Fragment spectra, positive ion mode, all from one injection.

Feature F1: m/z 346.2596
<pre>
251.2006  100 = C16H27O2+ (C2H9NO3 lost)
201.1636  49 = C15H21+
219.1745  45 = C15H23O+
95.0858  35 = C7H11+
121.1013  24
81.0700  24 = C6H9+
109.1014  23 = C8H13+
135.1167  23 = C10H15+
297.2065  23 = C17H29O4+ (CH7NO lost)
265.1800  16 = C16H25O3+ (C2H11NO2 lost)
67.0543  15 = C5H7+
221.1901  15 = C15H25O+
203.1795  14 = C15H23+
123.1169  12 = C9H15+
247.1694  12 = C16H23O2+ (C2H13NO3 lost)
137.0960  12 = C9H13O+
253.2163  11 = C16H29O2+ (C2H7NO3 lost)
283.1906  9 = C16H27O4+ (C2H9NO lost)
97.1014  9 = C7H13+
119.0856  8 = C9H11+
133.1012  8 = C10H13+
237.1851  8 = C15H25O2+
</pre>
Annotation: Ion formula C18H36NO5+; adduct and structure open. (p = 1.00). It comes off at 555 s.

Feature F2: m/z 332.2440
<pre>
269.1747  100 = C15H25O4+ (C2H9NO lost)
251.1641  26 = C15H23O3+ (C2H11NO2 lost)
195.1742  25 = C13H23O+
283.1906  22 = C16H27O4+ (CH7NO lost)
111.0443  15 = C6H7O2+
223.1694  10 = C14H23O2+
95.0858  7 = C7H11+
81.0700  4 = C6H9+
177.1635  4
121.1013  4
187.1478  4
91.0544  3
205.1587  3
233.1539  3
109.1014  3
135.1166  3
93.0701  3
99.0443  3
163.1481  2
83.0492  2
97.0651  2
173.1324  2
</pre>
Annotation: Ion C17H34NO5+, likely [M+NH4]+ of C17H30O5; structure open. (p = 0.98). It comes off at 552 s.

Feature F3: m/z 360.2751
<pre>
311.2221  100 = C18H31O4+ (CH7NO lost)
293.2113  83 = C18H29O3+ (CH9NO2 lost)
319.0518  43
95.0858  42 = C7H11+
109.1015  38 = C8H13+
83.0857  33 = C6H11+
111.0444  33 = C6H7O2+
97.0651  31 = C6H9O+
121.1013  29
265.2164  27 = C17H29O2+ (C2H9NO3 lost)
113.0600  27 = C6H9O2+
135.1168  24 = C10H15+
81.0700  24 = C6H9+
101.0602  23 = C5H9O2+
99.0444  22 = C5H7O2+
107.0858  21 = C8H11+
123.1170  21 = C9H15+
123.0805  21
69.0699  20 = C5H9+
119.0857  20 = C9H11+
275.2007  19 = C18H27O2+ (CH11NO3 lost)
325.2390  17 = C19H33O4+ (H2O + NH3 lost)
</pre>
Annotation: Ion C19H38NO5+, likely [M+NH4]+ of C19H34O5; structure open. (p = 0.99). It comes off at 555 s.

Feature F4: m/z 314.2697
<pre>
279.2318  100 = C18H31O2+ (H2O + NH3 lost)
109.1014  51 = C8H13+
297.2422  49 = C18H33O3+ (NH3 lost)
95.0858  24 = C7H11+
149.1325  24 = C11H17+
137.0959  21 = C9H13O+
123.1170  18 = C9H15+
69.0699  18 = C5H9+
233.2261  17 = C17H29+ (CH7NO3 lost)
121.1012  17
261.2206  15 = C18H29O+ (2 H2O + NH3 lost)
81.0701  14 = C6H9+
83.0856  13 = C6H11+
107.0858  12 = C8H11+
111.1170  11 = C8H15+
135.1167  11 = C10H15+
139.1118  10 = C9H15O+
203.1793  10 = C15H23+
137.1323  10 = C10H17+
151.1485  9 = C11H19+
111.0810  9 = C7H11O+
243.2102  9 = C18H27+ (H9NO3 lost)
</pre>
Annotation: Ion formula C18H36NO3+; adduct and structure open. (p = 1.00). It comes off at 553 s.

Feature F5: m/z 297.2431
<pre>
279.2319  100 = C18H31O2+ (H2O lost)
195.1377  71 = C12H19O2+
109.1014  68 = C8H13+
95.0858  37 = C7H11+
137.0960  35
149.1325  33 = C11H17+
255.1590  30
123.1169  28 = C9H15+
69.0699  28 = C5H9+
121.1013  24
261.2212  23
81.0699  21 = C6H9+
135.1167  20 = C10H15+
83.0857  18 = C6H11+
151.1482  18 = C11H19+
233.2266  17
107.0858  17 = C8H11+
297.2410  17 = C18H33O3+ (precursor)
139.1117  16 = C9H15O+
123.0806  16
125.0962  15 = C8H13O+
111.0807  15 = C7H11O+
</pre>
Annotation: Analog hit: FA 18:1 | [M+H-H2O]+ | delta +31.9898 | +O2. (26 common, 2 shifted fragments) That gives C18H33O3+. Treat the relationship as a lead only. May be an in-source fragment of F4. It comes off at 556 s.

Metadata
Source given for the study: environmental samples
MS platform: Q Exactive
Run details: extract: solid phase extraction (PPL); method: positive mode, MS2 DDA, Q Exactive; material: surface seawater dissolved organic matter; setting: pier surface seawater
Data set: DOM Inter-Lab LC-MS/MS study - SIO DOM sample
Tags: DOM, LC-MS/MS, Inter-Lab comparison
Accession: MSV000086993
